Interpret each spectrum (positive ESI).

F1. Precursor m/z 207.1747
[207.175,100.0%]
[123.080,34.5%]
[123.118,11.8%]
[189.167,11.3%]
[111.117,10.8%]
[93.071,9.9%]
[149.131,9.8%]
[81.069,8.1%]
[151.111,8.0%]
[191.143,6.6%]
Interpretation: The ion is C14H23O+. Estimated probability 1.00. Elutes at 6.5 min.
Ranked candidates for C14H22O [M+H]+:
  0.23 CC(=O)C(C)=CC1C(C)=CCCC1(C)C
  0.10 delta-Methylionone, CC(=O)C(C)=CC1=C(C)CCCC1(C)C
  0.06 1-(2,6,6-Trimethyl-1-cyclohexen-1-yl)-1-penten-3-one, CCC(=O)C=CC1=C(C)CCCC1(C)C
  0.61 something else
Annotated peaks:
  207.175 = C14H23O+ precursor
  191.143 = C13H19O+ loss of CH4
  151.111 = C10H15O+ loss of C4H8
  149.131 = C11H17+ loss of C3H6O
  123.118 = C9H15+ loss of C5H8O
  123.080 = C8H11O+ loss of C6H12
  111.117 = C8H15+ loss of C6H8O
  93.071 = C7H9+
  81.069 = C6H9+

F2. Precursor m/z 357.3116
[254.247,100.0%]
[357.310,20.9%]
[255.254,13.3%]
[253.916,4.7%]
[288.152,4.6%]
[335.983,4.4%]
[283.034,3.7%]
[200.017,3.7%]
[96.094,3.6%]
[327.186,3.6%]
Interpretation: Likely formula C20H40N2O3 ([M+H]+, ion C20H41N2O3+). Estimated probability 0.92. Elutes at 5.1 min.
Ranked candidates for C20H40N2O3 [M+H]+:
  0.29 carboxymethyl-dimethyl-[3-(tridecanoylamino)propyl]azanium, CCCCCCCCCCCCC(=O)NCCC[N+](C)(C)CC(=O)[O-]
  0.06 carboxymethyl-[4-(dodecylamino)-4-oxobutyl]-dimethylazanium, CCCCCCCCCCCCNC(=O)CCC[N+](C)(C)CC(=O)[O-]
  0.65 something else
Annotated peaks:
  357.310 = C20H41N2O3+ precursor
  254.247 = C16H32NO+

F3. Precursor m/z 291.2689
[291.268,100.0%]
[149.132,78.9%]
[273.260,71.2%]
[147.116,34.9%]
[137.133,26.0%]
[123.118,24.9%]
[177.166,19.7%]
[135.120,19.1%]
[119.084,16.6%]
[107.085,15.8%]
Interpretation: The ion is C20H35O+. Estimated probability 1.00. Elutes at 5.5 min.
Annotated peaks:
  291.268 = C20H35O+ precursor
  273.260 = C20H33+ loss of H2O
  149.132 = C11H17+
  147.116 = C11H15+
  137.133 = C10H17+
  123.118 = C9H15+
  119.084 = C9H11+
  107.085 = C8H11+

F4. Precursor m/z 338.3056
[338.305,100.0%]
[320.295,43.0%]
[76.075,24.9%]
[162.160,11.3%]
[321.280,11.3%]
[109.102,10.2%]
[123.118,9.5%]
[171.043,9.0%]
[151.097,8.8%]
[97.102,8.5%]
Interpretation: The ion is C21H40NO2+. Estimated probability 0.97. Elutes at 7.0 min.
Ranked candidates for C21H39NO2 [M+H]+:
  0.13 N-(3-hydroxypropyl)octadeca-9,12-dienamide, CCCCCC=CCC=CCCCCCCCC(=O)NCCCO
  0.87 something else
Annotated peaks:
  338.305 = C21H40NO2+ precursor
  321.280 = C21H37O2+ loss of NH3
  320.295 = C21H38NO+ loss of H2O
  109.102 = C8H13+
  97.102 = C7H13+
  76.075 = C3H10NO+

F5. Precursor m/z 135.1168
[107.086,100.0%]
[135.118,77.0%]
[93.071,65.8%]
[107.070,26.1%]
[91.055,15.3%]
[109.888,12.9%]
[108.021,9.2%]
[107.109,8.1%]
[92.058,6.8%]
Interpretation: The ion is C10H15+. Estimated probability 1.00. Elutes at 3.2 min.
Annotated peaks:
  135.118 = C10H15+ precursor
  107.086 = C8H11+ loss of C2H4
  93.071 = C7H9+ loss of C3H6
  91.055 = C7H7+ loss of C3H8

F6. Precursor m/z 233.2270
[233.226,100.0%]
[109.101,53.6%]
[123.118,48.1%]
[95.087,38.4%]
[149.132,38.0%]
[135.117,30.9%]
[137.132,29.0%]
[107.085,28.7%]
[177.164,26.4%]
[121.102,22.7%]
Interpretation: The ion is C17H29+. Estimated probability 1.00. Elutes at 5.5 min.
Annotated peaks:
  233.226 = C17H29+ precursor
  177.164 = C13H21+ loss of C4H8
  149.132 = C11H17+ loss of C6H12
  137.132 = C10H17+ loss of C7H12
  135.117 = C10H15+ loss of C7H14
  121.102 = C9H13+
  109.101 = C8H13+
  107.085 = C8H11+
  95.087 = C7H11+

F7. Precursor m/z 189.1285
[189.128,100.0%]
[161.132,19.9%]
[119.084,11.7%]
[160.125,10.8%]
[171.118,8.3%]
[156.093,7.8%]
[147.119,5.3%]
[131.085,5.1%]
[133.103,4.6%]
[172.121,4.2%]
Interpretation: The ion is C13H17O+. Estimated probability 1.00. Elutes at 7.3 min.
Annotated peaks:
  189.128 = C13H17O+ precursor
  171.118 = C13H15+ loss of H2O
  161.132 = C12H17+ loss of CO
  131.085 = C10H11+ loss of C3H6O
  119.084 = C9H11+ loss of C4H6O

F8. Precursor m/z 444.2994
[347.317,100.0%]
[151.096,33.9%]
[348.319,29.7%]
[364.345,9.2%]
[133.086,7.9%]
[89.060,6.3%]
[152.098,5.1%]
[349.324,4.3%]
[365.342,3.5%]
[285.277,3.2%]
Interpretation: Likely formula C20H42O7S ([M+NH4]+, ion C20H46NO7S+). Estimated probability 0.96. Elutes at 6.9 min.
Ranked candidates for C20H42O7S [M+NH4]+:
  0.50 2-[2-(2-tetradecoxyethoxy)ethoxy]ethyl hydrogen sulfate, CCCCCCCCCCCCCCOCCOCCOCCOS(=O)(=O)O
  0.50 something else
Annotated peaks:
  347.317 = C20H43O4+ loss of H3NO3S
  151.096 = C6H15O4+
  133.086 = C6H13O3+
  89.060 = C4H9O2+

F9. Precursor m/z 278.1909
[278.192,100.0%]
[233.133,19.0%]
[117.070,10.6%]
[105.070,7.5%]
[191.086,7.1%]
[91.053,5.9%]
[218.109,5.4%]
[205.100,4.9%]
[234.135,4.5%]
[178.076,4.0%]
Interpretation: The ion is C20H24N+. Estimated probability 1.00. Elutes at 4.4 min.
Annotated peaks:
  278.192 = C20H24N+ precursor
  233.133 = C18H17+ loss of C2H7N
  205.100 = C16H13+ loss of C4H11N
  191.086 = C15H11+ loss of C5H13N
  117.070 = C9H9+
  105.070 = C8H9+
  91.053 = C7H7+

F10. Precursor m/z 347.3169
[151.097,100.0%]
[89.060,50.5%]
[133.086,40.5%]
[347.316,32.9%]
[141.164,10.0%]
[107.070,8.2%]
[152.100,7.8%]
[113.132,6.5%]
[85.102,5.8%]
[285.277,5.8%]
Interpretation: The ion is C20H43O4+. Estimated probability 1.00. Elutes at 7.7 min.
Annotated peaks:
  347.316 = C20H43O4+ precursor
  285.277 = C18H37O2+ loss of C2H6O2
  151.097 = C6H15O4+
  141.164 = C10H21+
  113.132 = C8H17+
  107.070 = C4H11O3+
  85.102 = C6H13+

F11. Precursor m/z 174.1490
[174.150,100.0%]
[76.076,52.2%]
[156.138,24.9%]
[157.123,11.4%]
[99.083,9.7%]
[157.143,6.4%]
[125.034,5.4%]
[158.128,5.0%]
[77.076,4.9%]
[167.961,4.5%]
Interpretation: Likely formula C9H19NO2 ([M+H]+, ion C9H20NO2+). Estimated probability 0.92. Elutes at 2.9 min.
Ranked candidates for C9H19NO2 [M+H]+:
  0.26 N-(2-hydroxypropyl)hexanamide, CCCCCC(=O)NCC(C)O
  0.74 something else
Annotated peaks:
  174.150 = C9H20NO2+ precursor
  157.123 = C9H17O2+ loss of NH3
  156.138 = C9H18NO+ loss of H2O
  76.076 = C3H10NO+ loss of C6H10O

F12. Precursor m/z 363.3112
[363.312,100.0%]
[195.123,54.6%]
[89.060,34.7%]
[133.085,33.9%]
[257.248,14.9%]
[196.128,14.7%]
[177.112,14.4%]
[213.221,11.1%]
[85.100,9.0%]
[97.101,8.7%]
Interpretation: Tentative: 3,6,9,12-Tetraoxatetracosan-1-ol (C20H42O5, [M+H]+), CCCCCCCCCCCCOCCOCCOCCOCCO, or a close isomer. Chain isomers are possible. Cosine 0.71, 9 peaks. Elutes at 6.1 min.
Annotated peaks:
  363.312 = C20H43O5+ precursor
  257.248 = C16H33O2+
  213.221 = C14H29O+
  195.123 = C8H19O5+

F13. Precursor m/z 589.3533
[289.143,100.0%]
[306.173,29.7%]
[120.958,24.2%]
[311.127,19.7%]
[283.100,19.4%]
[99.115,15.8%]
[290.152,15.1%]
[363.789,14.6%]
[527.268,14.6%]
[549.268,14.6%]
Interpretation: No annotation. Elutes at 5.5 min.

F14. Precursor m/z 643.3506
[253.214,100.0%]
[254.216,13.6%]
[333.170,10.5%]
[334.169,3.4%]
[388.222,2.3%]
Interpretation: The ion is C28H60NaO10S2+. Likely class: Organic sulfuric acids and derivatives. Estimated probability 0.96. Elutes at 5.7 min.
Ranked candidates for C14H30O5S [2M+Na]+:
  0.30 C12-ae1s (tentative), CCCCCCCCCCCCOCCOS(=O)(=O)O
  0.70 something else

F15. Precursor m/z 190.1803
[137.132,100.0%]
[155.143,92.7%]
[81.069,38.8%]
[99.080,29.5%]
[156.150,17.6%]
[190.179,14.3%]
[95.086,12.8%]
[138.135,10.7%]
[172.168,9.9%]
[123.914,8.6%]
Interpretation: Likely formula C10H20O2 ([M+NH4]+, ion C10H24NO2+). Estimated probability 0.97. Elutes at 3.8 min.
Ranked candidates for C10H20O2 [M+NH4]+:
  0.34 Hydroxycitronellal, CC(CC=O)CCCC(C)(C)O
  0.17 Terpin, CC1(O)CCC(C(C)(C)O)CC1
  0.07 1-hydroxymenthol, CC(C)C1CCC(C)(O)CC1O
  0.06 2,2,5,5-tetramethylcyclohexane-1,3-diol, CC1(C)CC(O)C(C)(C)C(O)C1
  0.36 something else
Annotated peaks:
  190.179 = C10H24NO2+ precursor
  172.168 = C10H22NO+ loss of H2O
  155.143 = C10H19O+ loss of H2O + NH3
  137.132 = C10H17+ loss of 2 H2O + NH3
  99.080 = C6H11O+ loss of C4H13NO
  95.086 = C7H11+ loss of C3H13NO2
  81.069 = C6H9+

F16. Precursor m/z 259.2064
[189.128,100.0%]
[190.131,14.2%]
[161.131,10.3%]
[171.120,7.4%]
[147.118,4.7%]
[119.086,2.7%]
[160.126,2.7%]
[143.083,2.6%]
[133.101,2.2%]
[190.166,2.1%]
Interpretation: The ion is C18H27O+. Estimated probability 1.00. Elutes at 7.3 min.
Annotated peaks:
  189.128 = C13H17O+ loss of C5H10
  161.131 = C12H17+ loss of C6H10O

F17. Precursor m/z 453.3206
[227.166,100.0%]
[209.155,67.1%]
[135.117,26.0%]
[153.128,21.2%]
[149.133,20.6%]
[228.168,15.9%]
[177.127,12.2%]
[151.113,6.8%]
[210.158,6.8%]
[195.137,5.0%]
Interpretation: The ion is C26H45O6+. Estimated probability 0.99. Elutes at 5.4 min.
Annotated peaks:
  227.166 = C13H23O3+
  209.155 = C13H21O2+
  195.137 = C12H19O2+
  177.127 = C12H17O+
  153.128 = C10H17O+
  151.113 = C10H15O+
  149.133 = C11H17+
  135.117 = C10H15+

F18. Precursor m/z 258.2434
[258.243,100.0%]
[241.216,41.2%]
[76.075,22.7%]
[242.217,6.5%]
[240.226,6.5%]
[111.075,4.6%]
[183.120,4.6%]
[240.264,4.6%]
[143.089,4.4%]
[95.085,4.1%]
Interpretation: Likely formula C15H31NO2 ([M+H]+, ion C15H32NO2+). Estimated probability 0.93. Elutes at 5.5 min.
Ranked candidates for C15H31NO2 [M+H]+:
  0.29 NAE 13:0, CCCCCCCCCCCCC(=O)NCCO
  0.71 something else
Annotated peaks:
  258.243 = C15H32NO2+ precursor
  241.216 = C15H29O2+ loss of NH3
  95.085 = C7H11+
  76.075 = C3H10NO+

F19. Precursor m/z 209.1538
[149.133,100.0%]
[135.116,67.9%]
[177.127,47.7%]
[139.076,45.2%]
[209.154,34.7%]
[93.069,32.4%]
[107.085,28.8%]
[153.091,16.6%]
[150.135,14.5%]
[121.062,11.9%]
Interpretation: The ion is C13H21O2+. Estimated probability 1.00. Elutes at 5.4 min.
Annotated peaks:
  209.154 = C13H21O2+ precursor
  177.127 = C12H17O+ loss of CH4O
  153.091 = C9H13O2+ loss of C4H8
  149.133 = C11H17+ loss of C2H4O2
  139.076 = C8H11O2+ loss of C5H10
  135.116 = C10H15+ loss of C3H6O2
  107.085 = C8H11+
  93.069 = C7H9+

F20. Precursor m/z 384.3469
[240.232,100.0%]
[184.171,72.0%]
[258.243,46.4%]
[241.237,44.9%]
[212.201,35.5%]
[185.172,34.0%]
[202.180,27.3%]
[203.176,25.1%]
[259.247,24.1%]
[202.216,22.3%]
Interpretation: The ion is C23H46NO3+. Estimated probability 0.91. Elutes at 8.2 min.
Annotated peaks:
  258.243 = C15H32NO2+
  240.232 = C15H30NO+
  212.201 = C13H26NO+
  202.216 = C12H28NO+
  202.180 = C11H24NO2+
  184.171 = C11H22NO+

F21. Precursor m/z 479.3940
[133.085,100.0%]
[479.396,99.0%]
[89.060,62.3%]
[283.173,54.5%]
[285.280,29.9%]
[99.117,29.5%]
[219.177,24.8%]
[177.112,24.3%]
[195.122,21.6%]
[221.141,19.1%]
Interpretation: Likely formula C26H54O7 ([M+H]+, ion C26H55O7+). Estimated probability 0.93. Elutes at 7.1 min.
Ranked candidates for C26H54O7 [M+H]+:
  0.38 3,6,9,12,15,18-Hexaoxadotriacontan-1-ol, CCCCCCCCCCCCCCOCCOCCOCCOCCOCCOCCO
  0.62 something else
Annotated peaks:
  479.396 = C26H55O7+ precursor
  285.280 = C18H37O2+
  283.173 = C12H27O7+
  195.122 = C8H19O5+
  99.117 = C7H15+

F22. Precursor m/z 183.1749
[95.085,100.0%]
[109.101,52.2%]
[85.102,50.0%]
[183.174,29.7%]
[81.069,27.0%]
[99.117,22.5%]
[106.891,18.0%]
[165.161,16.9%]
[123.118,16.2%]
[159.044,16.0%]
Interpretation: The ion is C12H23O+. Estimated probability 1.00. Elutes at 6.5 min.
Annotated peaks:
  183.174 = C12H23O+ precursor
  109.101 = C8H13+ loss of C4H10O
  99.117 = C7H15+ loss of C5H8O
  95.085 = C7H11+ loss of C5H12O
  85.102 = C6H13+ loss of C6H10O
  81.069 = C6H9+

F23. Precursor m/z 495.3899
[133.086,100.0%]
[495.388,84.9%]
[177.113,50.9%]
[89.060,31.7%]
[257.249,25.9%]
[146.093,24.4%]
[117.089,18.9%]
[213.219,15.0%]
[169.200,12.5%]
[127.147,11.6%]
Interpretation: Likely formula C26H54O8 ([M+H]+, ion C26H55O8+). Likely class: Organooxygen compounds. Estimated probability 0.93. Elutes at 6.3 min.
Ranked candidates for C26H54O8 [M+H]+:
  0.30 Dodecylheptaglycol, CCCCCCCCCCCCOCCOCCOCCOCCOCCOCCOCCO
  0.70 something else
Annotated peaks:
  495.388 = C26H55O8+ precursor
  257.249 = C16H33O2+
  213.219 = C14H29O+
  177.113 = C8H17O4+
  133.086 = C6H13O3+
  127.147 = C9H19+
  89.060 = C4H9O2+

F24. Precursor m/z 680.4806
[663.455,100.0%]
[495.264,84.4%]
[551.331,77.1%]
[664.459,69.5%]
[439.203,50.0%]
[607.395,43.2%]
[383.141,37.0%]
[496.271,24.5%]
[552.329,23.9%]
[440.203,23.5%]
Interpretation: The ion is C42H67NO4P+. Likely class: Organic phosphoric acids and derivatives. Estimated probability 0.94. Elutes at 9.2 min.
Annotated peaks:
  663.455 = C42H64O4P+ loss of NH3
  607.395 = C38H56O4P+ loss of C4H11N
  551.331 = C34H48O4P+
  495.264 = C30H40O4P+
  439.203 = C26H32O4P+
  383.141 = C22H24O4P+

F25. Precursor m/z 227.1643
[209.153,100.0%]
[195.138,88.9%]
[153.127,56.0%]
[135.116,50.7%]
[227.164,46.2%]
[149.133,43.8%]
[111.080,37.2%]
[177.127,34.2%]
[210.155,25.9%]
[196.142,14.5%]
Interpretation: The ion is C13H23O3+. Estimated probability 1.00. Elutes at 5.3 min.
Annotated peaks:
  227.164 = C13H23O3+ precursor
  209.153 = C13H21O2+ loss of H2O
  195.138 = C12H19O2+ loss of CH4O
  177.127 = C12H17O+ loss of CH6O2
  153.127 = C10H17O+ loss of C3H6O2
  149.133 = C11H17+ loss of C2H6O3
  135.116 = C10H15+ loss of C3H8O3
  111.080 = C7H11O+

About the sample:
Species named by the depositors: Homo sapiens
Mass spectrometer: maXis
Method: UPLC-Q-TOF maXis positive mode
Material: personal beauty product
Data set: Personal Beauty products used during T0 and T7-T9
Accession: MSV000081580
